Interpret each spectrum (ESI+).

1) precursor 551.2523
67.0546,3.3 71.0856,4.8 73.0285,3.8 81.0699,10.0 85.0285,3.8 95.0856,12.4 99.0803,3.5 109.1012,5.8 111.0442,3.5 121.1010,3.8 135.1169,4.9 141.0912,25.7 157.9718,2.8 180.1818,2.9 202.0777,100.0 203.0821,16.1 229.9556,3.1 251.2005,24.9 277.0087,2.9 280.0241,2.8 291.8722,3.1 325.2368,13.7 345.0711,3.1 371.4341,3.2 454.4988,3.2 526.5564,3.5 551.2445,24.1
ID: Formula only (level 4): C23H36F2N4O9, [M+H]+. Elutes at 463 s.
Peak assignments: 71.0856 C5H11+ | 81.0699 C6H9+ | 95.0856 C7H11+ | 109.1012 C8H13+ | 135.1169 C10H15+ | 141.0912 C8H13O2+ | 251.2005 C16H27O2+ | 325.2368 C19H33O4+

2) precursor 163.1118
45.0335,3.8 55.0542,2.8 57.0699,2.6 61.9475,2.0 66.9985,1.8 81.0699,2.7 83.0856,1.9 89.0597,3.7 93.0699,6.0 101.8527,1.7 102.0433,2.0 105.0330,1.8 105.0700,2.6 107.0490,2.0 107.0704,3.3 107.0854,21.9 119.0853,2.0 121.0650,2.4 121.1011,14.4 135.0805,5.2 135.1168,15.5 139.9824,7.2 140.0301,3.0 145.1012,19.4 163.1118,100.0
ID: Composition C11H15O+; not identified further. Elutes at 464 s.
Peak assignments: 45.0335 C2H5O+ loss of C9H10 | 55.0542 C4H7+ loss of C7H8O | 57.0699 C4H9+ loss of C7H6O | 81.0699 C6H9+ loss of C5H6O | 83.0856 C6H11+ loss of C5H4O | 93.0699 C7H9+ loss of C4H6O | 105.0330 C7H5O+ loss of C4H10 | 105.0700 C8H9+ loss of C3H6O | 107.0490 C7H7O+ loss of C4H8 | 107.0854 C8H11+ loss of C3H4O | 119.0853 C9H11+ loss of C2H4O | 121.0650 C8H9O+ loss of C3H6 | 121.1011 C9H13+ loss of C2H2O | 135.0805 C9H11O+ loss of C2H4 | 135.1168 C10H15+ loss of CO | 145.1012 C11H13+ loss of H2O | 163.1118 precursor

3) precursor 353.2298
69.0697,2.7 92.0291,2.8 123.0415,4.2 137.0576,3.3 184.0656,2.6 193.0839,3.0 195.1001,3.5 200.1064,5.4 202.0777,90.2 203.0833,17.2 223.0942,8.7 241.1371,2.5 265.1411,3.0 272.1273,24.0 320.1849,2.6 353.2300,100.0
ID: Unassigned. Elutes at 456 s.

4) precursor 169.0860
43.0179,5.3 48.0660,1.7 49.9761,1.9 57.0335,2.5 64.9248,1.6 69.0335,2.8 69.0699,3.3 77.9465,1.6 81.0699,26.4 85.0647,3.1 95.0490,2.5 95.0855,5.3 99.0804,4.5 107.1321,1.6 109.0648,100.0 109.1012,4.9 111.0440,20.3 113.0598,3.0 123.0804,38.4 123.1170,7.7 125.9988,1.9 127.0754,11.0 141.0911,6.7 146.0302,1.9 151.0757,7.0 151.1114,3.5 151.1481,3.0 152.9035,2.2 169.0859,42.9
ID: Composition C9H13O3+; not identified further. Elutes at 451 s.
Peak assignments: 43.0179 C2H3O+ loss of C7H10O2 | 81.0699 C6H9+ loss of C3H4O3 | 95.0855 C7H11+ loss of C2H2O3 | 99.0804 C6H11O+ loss of C3H2O2 | 109.0648 C7H9O+ loss of C2H4O2 | 111.0440 C6H7O2+ loss of C3H6O | 123.0804 C8H11O+ loss of CH2O2 | 127.0754 C7H11O2+ loss of C2H2O | 141.0911 C8H13O2+ loss of CO | 151.0757 C9H11O2+ loss of H2O | 169.0859 precursor

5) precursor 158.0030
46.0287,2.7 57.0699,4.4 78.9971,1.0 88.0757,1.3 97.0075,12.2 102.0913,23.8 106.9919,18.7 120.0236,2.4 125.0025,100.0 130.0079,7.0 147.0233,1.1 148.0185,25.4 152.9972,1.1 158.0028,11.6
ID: No confident match or formula. Elutes at 463 s.

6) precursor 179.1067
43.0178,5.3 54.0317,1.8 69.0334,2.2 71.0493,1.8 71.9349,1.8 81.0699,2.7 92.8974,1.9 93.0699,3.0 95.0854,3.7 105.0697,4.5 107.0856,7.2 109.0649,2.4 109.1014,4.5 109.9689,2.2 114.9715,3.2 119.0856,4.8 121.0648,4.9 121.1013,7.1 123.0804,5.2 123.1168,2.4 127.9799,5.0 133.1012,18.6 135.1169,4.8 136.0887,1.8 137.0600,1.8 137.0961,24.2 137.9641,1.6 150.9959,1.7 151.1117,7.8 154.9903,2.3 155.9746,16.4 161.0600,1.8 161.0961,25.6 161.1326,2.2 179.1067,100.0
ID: Composition C11H15O2+; not identified further. Elutes at 457 s.
Peak assignments: 43.0178 C2H3O+ loss of C9H12O | 69.0334 C4H5O+ loss of C7H10O | 71.0493 C4H7O+ loss of C7H8O | 81.0699 C6H9+ loss of C5H6O2 | 93.0699 C7H9+ loss of C4H6O2 | 95.0854 C7H11+ loss of C4H4O2 | 105.0697 C8H9+ loss of C3H6O2 | 107.0856 C8H11+ loss of C3H4O2 | 109.0649 C7H9O+ loss of C4H6O | 109.1014 C8H13+ loss of C3H2O2 | 119.0856 C9H11+ loss of C2H4O2 | 121.0648 C8H9O+ loss of C3H6O | 121.1013 C9H13+ loss of C2H2O2 | 123.0804 C8H11O+ loss of C3H4O | 123.1168 C9H15+ loss of C2O2 | 133.1012 C10H13+ loss of CH2O2 | 135.1169 C10H15+ loss of CO2 | 137.0600 C8H9O2+ loss of C3H6 | 137.0961 C9H13O+ loss of C2H2O | 151.1117 C10H15O+ loss of CO | 161.0961 C11H13O+ loss of H2O | 179.1067 precursor

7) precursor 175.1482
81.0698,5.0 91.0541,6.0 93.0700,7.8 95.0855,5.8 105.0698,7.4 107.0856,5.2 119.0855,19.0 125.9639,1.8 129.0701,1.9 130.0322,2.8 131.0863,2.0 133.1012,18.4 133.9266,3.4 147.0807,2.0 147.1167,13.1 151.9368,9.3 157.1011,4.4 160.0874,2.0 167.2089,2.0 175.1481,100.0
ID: Composition C13H19+; not identified further. Elutes at 466 s.
Peak assignments: 81.0698 C6H9+ loss of C7H10 | 91.0541 C7H7+ loss of C6H12 | 93.0700 C7H9+ loss of C6H10 | 95.0855 C7H11+ loss of C6H8 | 105.0698 C8H9+ loss of C5H10 | 107.0856 C8H11+ loss of C5H8 | 119.0855 C9H11+ loss of C4H8 | 131.0863 C10H11+ loss of C3H8 | 133.1012 C10H13+ loss of C3H6 | 147.1167 C11H15+ loss of C2H4 | 175.1481 precursor
Chance of each structure for C13H20O [M+H-H2O]+: 2,5,5-trimethyl-1,3,6,7-tetrahydronaphthalen-2-ol, CC1(O)CC=C2C(=CCCC2(C)C)C1 0.12 | CC1=CC2=CC(O)CC(C)(C)C2CC1 (in silico) 0.03 | other 0.85

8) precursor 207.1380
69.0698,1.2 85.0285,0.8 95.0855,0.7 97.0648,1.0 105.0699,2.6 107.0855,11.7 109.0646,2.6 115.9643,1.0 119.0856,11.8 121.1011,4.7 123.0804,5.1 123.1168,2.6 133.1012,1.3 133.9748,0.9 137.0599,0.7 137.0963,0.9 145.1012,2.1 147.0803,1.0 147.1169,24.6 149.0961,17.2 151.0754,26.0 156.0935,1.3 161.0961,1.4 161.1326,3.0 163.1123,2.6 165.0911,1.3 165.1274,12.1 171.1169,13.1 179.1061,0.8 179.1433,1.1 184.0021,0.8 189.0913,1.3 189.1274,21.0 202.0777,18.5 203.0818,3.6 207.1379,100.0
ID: Composition C13H19O2+; not identified further. Elutes at 467 s.
Peak assignments: 69.0698 C5H9+ loss of C8H10O2 | 105.0699 C8H9+ loss of C5H10O2 | 107.0855 C8H11+ loss of C5H8O2 | 109.0646 C7H9O+ loss of C6H10O | 119.0856 C9H11+ loss of C4H8O2 | 121.1011 C9H13+ loss of C4H6O2 | 123.0804 C8H11O+ loss of C5H8O | 123.1168 C9H15+ loss of C4H4O2 | 133.1012 C10H13+ loss of C3H6O2 | 145.1012 C11H13+ loss of C2H6O2 | 147.1169 C11H15+ loss of C2H4O2 | 149.0961 C10H13O+ loss of C3H6O | 151.0754 C9H11O2+ loss of C4H8 | 161.0961 C11H13O+ loss of C2H6O | 161.1326 C12H17+ loss of CH2O2 | 163.1123 C11H15O+ loss of C2H4O | 165.0911 C10H13O2+ loss of C3H6 | 165.1274 C11H17O+ loss of C2H2O | 171.1169 C13H15+ loss of 2 H2O | 179.1433 C12H19O+ loss of CO | 189.1274 C13H17O+ loss of H2O | 207.1379 precursor

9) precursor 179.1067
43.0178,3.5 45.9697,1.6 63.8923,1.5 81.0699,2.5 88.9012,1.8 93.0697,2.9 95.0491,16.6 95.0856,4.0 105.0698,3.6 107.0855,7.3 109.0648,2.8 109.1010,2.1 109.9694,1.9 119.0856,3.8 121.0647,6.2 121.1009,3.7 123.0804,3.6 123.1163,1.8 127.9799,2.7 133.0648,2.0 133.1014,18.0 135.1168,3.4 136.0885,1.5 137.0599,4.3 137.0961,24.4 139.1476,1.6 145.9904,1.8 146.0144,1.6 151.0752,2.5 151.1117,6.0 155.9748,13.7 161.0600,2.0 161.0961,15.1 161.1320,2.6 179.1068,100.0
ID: Composition C11H15O2+; not identified further. Class: Organooxygen compounds. Elutes at 463 s.
Peak assignments: 43.0178 C2H3O+ loss of C9H12O | 81.0699 C6H9+ loss of C5H6O2 | 93.0697 C7H9+ loss of C4H6O2 | 95.0491 C6H7O+ loss of C5H8O | 95.0856 C7H11+ loss of C4H4O2 | 105.0698 C8H9+ loss of C3H6O2 | 107.0855 C8H11+ loss of C3H4O2 | 109.0648 C7H9O+ loss of C4H6O | 109.1010 C8H13+ loss of C3H2O2 | 119.0856 C9H11+ loss of C2H4O2 | 121.0647 C8H9O+ loss of C3H6O | 121.1009 C9H13+ loss of C2H2O2 | 123.0804 C8H11O+ loss of C3H4O | 123.1163 C9H15+ loss of C2O2 | 133.0648 C9H9O+ loss of C2H6O | 133.1014 C10H13+ loss of CH2O2 | 135.1168 C10H15+ loss of CO2 | 137.0599 C8H9O2+ loss of C3H6 | 137.0961 C9H13O+ loss of C2H2O | 151.0752 C9H11O2+ loss of C2H4 | 151.1117 C10H15O+ loss of CO | 161.0961 C11H13O+ loss of H2O | 179.1068 precursor

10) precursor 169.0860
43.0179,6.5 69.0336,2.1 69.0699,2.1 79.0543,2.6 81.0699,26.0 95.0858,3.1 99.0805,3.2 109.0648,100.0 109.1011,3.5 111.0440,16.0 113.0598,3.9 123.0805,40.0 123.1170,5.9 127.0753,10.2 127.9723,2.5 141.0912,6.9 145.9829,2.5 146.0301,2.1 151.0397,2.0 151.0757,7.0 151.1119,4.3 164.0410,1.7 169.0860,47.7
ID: Composition C9H13O3+; not identified further. Elutes at 463 s.
Peak assignments: 43.0179 C2H3O+ loss of C7H10O2 | 81.0699 C6H9+ loss of C3H4O3 | 109.0648 C7H9O+ loss of C2H4O2 | 111.0440 C6H7O2+ loss of C3H6O | 123.0805 C8H11O+ loss of CH2O2 | 127.0753 C7H11O2+ loss of C2H2O | 141.0912 C8H13O2+ loss of CO | 151.0757 C9H11O2+ loss of H2O | 169.0860 precursor

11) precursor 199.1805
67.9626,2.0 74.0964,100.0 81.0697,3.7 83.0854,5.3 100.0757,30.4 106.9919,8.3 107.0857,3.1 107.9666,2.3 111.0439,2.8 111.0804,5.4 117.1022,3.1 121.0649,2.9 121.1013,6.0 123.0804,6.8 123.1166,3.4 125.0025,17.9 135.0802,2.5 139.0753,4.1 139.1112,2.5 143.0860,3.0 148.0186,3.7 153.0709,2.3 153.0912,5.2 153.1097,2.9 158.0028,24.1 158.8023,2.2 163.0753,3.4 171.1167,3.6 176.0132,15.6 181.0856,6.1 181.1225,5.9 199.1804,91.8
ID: C11H23N2O+; most likely C11H22N2O as [M+H]+. No structure assigned. Class: Organic carbonic acids and derivatives. Elutes at 460 s.
Peak assignments: 74.0964 C4H12N+ loss of C7H11NO | 83.0854 C6H11+ loss of C5H12N2O | 100.0757 C5H10NO+ loss of C6H13N | 111.0804 C7H11O+ loss of C4H12N2 | 121.1013 C9H13+ loss of C2H10N2O | 199.1804 precursor
Chance of each structure for C11H22N2O [M+H]+: 3-cyclohexyl-1,1-diethylurea, CCN(CC)C(=O)NC1CCCCC1 0.47 | other 0.53

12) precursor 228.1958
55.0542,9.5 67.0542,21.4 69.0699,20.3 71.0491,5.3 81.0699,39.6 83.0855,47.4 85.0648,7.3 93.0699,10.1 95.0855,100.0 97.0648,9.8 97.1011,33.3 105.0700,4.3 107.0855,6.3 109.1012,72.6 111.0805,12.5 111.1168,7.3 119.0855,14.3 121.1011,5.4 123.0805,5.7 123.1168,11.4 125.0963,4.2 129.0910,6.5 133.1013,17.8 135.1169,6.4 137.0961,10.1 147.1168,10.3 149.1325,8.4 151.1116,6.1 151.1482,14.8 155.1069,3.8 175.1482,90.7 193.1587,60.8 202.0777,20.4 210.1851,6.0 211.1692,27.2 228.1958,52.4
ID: Composition C13H26NO2+; not identified further. Class: Fatty Acyls. Elutes at 462 s.
Peak assignments: 55.0542 C4H7+ loss of C9H19NO2 | 67.0542 C5H7+ loss of C8H19NO2 | 69.0699 C5H9+ loss of C8H17NO2 | 71.0491 C4H7O+ loss of C9H19NO | 81.0699 C6H9+ loss of C7H17NO2 | 83.0855 C6H11+ loss of C7H15NO2 | 85.0648 C5H9O+ loss of C8H17NO | 93.0699 C7H9+ loss of C6H17NO2 | 95.0855 C7H11+ loss of C6H15NO2 | 97.0648 C6H9O+ loss of C7H17NO | 97.1011 C7H13+ loss of C6H13NO2 | 105.0700 C8H9+ loss of C5H17NO2 | 107.0855 C8H11+ loss of C5H15NO2 | 109.1012 C8H13+ loss of C5H13NO2 | 111.0805 C7H11O+ loss of C6H15NO | 111.1168 C8H15+ loss of C5H11NO2 | 119.0855 C9H11+ loss of C4H15NO2 | 121.1011 C9H13+ loss of C4H13NO2 | 123.0805 C8H11O+ loss of C5H15NO | 123.1168 C9H15+ loss of C4H11NO2 | 125.0963 C8H13O+ loss of C5H13NO | 129.0910 C7H13O2+ loss of C6H13N | 133.1013 C10H13+ loss of C3H13NO2 | 135.1169 C10H15+ loss of C3H11NO2 | 147.1168 C11H15+ loss of C2H11NO2 | 149.1325 C11H17+ loss of C2H9NO2 | 151.1116 C10H15O+ loss of C3H11NO | 151.1482 C11H19+ loss of C2H7NO2 | 175.1482 C13H19+ loss of 2 H2O + NH3 | 193.1587 C13H21O+ loss of H2O + NH3 | 210.1851 C13H24NO+ loss of H2O | 211.1692 C13H23O2+ loss of NH3 | 228.1958 precursor

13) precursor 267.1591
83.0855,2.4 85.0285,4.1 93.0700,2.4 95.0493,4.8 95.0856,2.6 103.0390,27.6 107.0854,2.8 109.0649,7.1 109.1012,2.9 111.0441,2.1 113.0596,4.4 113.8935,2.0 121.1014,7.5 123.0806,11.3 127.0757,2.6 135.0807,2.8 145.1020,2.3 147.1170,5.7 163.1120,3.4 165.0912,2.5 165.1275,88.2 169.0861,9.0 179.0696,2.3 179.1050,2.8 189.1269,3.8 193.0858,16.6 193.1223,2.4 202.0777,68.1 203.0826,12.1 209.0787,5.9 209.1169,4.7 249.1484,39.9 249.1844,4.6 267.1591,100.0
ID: C15H23O4+; most likely C15H22O4 as [M+H]+. No structure assigned. Elutes at 464 s.
Peak assignments: 85.0285 C4H5O2+ loss of C11H18O2 | 95.0493 C6H7O+ loss of C9H16O3 | 103.0390 C4H7O3+ loss of C11H16O | 109.0649 C7H9O+ loss of C8H14O3 | 113.0596 C6H9O2+ loss of C9H14O2 | 121.1014 C9H13+ loss of C6H10O4 | 123.0806 C8H11O+ loss of C7H12O3 | 147.1170 C11H15+ loss of C4H8O4 | 165.1275 C11H17O+ loss of C4H6O3 | 169.0861 C9H13O3+ loss of C6H10O | 189.1269 C13H17O+ loss of C2H6O3 | 193.0858 C11H13O3+ loss of C4H10O | 209.1169 C12H17O3+ loss of C3H6O | 249.1484 C15H21O3+ loss of H2O | 267.1591 precursor

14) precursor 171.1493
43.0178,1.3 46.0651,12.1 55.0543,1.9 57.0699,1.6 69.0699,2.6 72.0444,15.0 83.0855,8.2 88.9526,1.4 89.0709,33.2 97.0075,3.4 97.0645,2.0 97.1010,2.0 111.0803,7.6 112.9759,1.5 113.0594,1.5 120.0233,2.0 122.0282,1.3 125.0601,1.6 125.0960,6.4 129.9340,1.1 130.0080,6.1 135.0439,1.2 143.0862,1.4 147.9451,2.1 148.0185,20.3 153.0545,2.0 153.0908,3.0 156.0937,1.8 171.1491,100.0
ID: C9H19N2O+; most likely C9H18N2O as [M+H]+. No structure assigned. Elutes at 468 s.
Peak assignments: 46.0651 C2H8N+ loss of C7H11NO | 55.0543 C4H7+ loss of C5H12N2O | 57.0699 C4H9+ loss of C5H10N2O | 69.0699 C5H9+ loss of C4H10N2O | 72.0444 C3H6NO+ loss of C6H13N | 83.0855 C6H11+ loss of C3H8N2O | 89.0709 C3H9N2O+ loss of C6H10 | 97.0645 C6H9O+ loss of C3H10N2 | 97.1010 C7H13+ loss of C2H6N2O | 111.0803 C7H11O+ loss of C2H8N2 | 125.0960 C8H13O+ loss of CH6N2 | 171.1491 precursor
Chance of each structure for C9H18N2O [M+H]+: 3-Cyclohexyl-1,1-dimethylurea, CN(C)C(=O)NC1CCCCC1 0.44 | other 0.56

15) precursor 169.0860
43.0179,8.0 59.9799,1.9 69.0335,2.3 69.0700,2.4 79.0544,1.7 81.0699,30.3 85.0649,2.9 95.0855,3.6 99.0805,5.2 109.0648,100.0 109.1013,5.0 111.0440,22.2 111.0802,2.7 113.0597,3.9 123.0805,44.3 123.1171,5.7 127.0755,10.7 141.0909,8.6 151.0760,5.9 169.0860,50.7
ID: Composition C9H13O3+; not identified further. Elutes at 456 s.
Peak assignments: 43.0179 C2H3O+ loss of C7H10O2 | 81.0699 C6H9+ loss of C3H4O3 | 99.0805 C6H11O+ loss of C3H2O2 | 109.0648 C7H9O+ loss of C2H4O2 | 111.0440 C6H7O2+ loss of C3H6O | 123.0805 C8H11O+ loss of CH2O2 | 127.0755 C7H11O2+ loss of C2H2O | 141.0909 C8H13O2+ loss of CO | 151.0760 C9H11O2+ loss of H2O | 169.0860 precursor

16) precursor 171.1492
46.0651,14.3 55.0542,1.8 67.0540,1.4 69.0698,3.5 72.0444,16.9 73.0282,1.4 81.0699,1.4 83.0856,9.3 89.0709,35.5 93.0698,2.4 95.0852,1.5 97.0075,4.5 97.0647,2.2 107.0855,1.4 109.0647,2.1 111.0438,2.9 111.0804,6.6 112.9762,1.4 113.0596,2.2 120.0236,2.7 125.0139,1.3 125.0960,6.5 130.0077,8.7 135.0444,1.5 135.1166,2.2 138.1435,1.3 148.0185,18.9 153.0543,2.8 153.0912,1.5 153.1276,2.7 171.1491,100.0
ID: C9H19N2O+; most likely C9H18N2O as [M+H]+. No structure assigned. Elutes at 463 s.
Peak assignments: 46.0651 C2H8N+ loss of C7H11NO | 55.0542 C4H7+ loss of C5H12N2O | 69.0698 C5H9+ loss of C4H10N2O | 72.0444 C3H6NO+ loss of C6H13N | 83.0856 C6H11+ loss of C3H8N2O | 89.0709 C3H9N2O+ loss of C6H10 | 93.0698 C7H9+ loss of C2H10N2O | 95.0852 C7H11+ loss of C2H8N2O | 97.0647 C6H9O+ loss of C3H10N2 | 107.0855 C8H11+ loss of CH8N2O | 111.0804 C7H11O+ loss of C2H8N2 | 125.0960 C8H13O+ loss of CH6N2 | 171.1491 precursor
Chance of each structure for C9H18N2O [M+H]+: 3-Cyclohexyl-1,1-dimethylurea, CN(C)C(=O)NC1CCCCC1 0.43 | other 0.57

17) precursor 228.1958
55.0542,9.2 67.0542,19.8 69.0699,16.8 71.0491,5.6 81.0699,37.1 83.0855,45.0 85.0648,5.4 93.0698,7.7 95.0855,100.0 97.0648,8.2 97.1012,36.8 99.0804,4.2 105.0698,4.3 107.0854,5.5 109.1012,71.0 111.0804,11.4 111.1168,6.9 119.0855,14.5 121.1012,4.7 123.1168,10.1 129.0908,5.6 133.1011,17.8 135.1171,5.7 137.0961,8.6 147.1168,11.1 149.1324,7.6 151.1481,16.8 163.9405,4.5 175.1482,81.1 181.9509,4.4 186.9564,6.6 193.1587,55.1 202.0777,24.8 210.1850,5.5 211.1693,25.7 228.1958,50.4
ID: Composition C13H26NO2+; not identified further. Class: Fatty Acyls. Elutes at 468 s.
Peak assignments: 55.0542 C4H7+ loss of C9H19NO2 | 67.0542 C5H7+ loss of C8H19NO2 | 69.0699 C5H9+ loss of C8H17NO2 | 71.0491 C4H7O+ loss of C9H19NO | 81.0699 C6H9+ loss of C7H17NO2 | 83.0855 C6H11+ loss of C7H15NO2 | 85.0648 C5H9O+ loss of C8H17NO | 93.0698 C7H9+ loss of C6H17NO2 | 95.0855 C7H11+ loss of C6H15NO2 | 97.0648 C6H9O+ loss of C7H17NO | 97.1012 C7H13+ loss of C6H13NO2 | 99.0804 C6H11O+ loss of C7H15NO | 105.0698 C8H9+ loss of C5H17NO2 | 107.0854 C8H11+ loss of C5H15NO2 | 109.1012 C8H13+ loss of C5H13NO2 | 111.0804 C7H11O+ loss of C6H15NO | 111.1168 C8H15+ loss of C5H11NO2 | 119.0855 C9H11+ loss of C4H15NO2 | 121.1012 C9H13+ loss of C4H13NO2 | 123.1168 C9H15+ loss of C4H11NO2 | 129.0908 C7H13O2+ loss of C6H13N | 133.1011 C10H13+ loss of C3H13NO2 | 135.1171 C10H15+ loss of C3H11NO2 | 147.1168 C11H15+ loss of C2H11NO2 | 149.1324 C11H17+ loss of C2H9NO2 | 151.1481 C11H19+ loss of C2H7NO2 | 175.1482 C13H19+ loss of 2 H2O + NH3 | 193.1587 C13H21O+ loss of H2O + NH3 | 210.1850 C13H24NO+ loss of H2O | 211.1693 C13H23O2+ loss of NH3 | 228.1958 precursor

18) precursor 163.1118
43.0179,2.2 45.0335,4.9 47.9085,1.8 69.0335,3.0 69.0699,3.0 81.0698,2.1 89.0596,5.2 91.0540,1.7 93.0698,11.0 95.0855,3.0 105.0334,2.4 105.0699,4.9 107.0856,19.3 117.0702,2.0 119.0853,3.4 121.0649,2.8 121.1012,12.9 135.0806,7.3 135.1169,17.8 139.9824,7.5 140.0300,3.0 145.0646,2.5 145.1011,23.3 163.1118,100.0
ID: Composition C11H15O+; not identified further. Elutes at 458 s.
Peak assignments: 43.0179 C2H3O+ loss of C9H12 | 45.0335 C2H5O+ loss of C9H10 | 69.0335 C4H5O+ loss of C7H10 | 69.0699 C5H9+ loss of C6H6O | 81.0698 C6H9+ loss of C5H6O | 91.0540 C7H7+ loss of C4H8O | 93.0698 C7H9+ loss of C4H6O | 95.0855 C7H11+ loss of C4H4O | 105.0334 C7H5O+ loss of C4H10 | 105.0699 C8H9+ loss of C3H6O | 107.0856 C8H11+ loss of C3H4O | 117.0702 C9H9+ loss of C2H6O | 119.0853 C9H11+ loss of C2H4O | 121.0649 C8H9O+ loss of C3H6 | 121.1012 C9H13+ loss of C2H2O | 135.0806 C9H11O+ loss of C2H4 | 135.1169 C10H15+ loss of CO | 145.1011 C11H13+ loss of H2O | 163.1118 precursor

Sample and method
Listed for the study as a whole: Synechococcus, environmental samples
Instrument: Orbitrap Exploris 480
Material: algal extract only
Method: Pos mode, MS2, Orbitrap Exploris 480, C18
Data set: DOM Interlab Ring Trial LCMS - Lab 26
MassIVE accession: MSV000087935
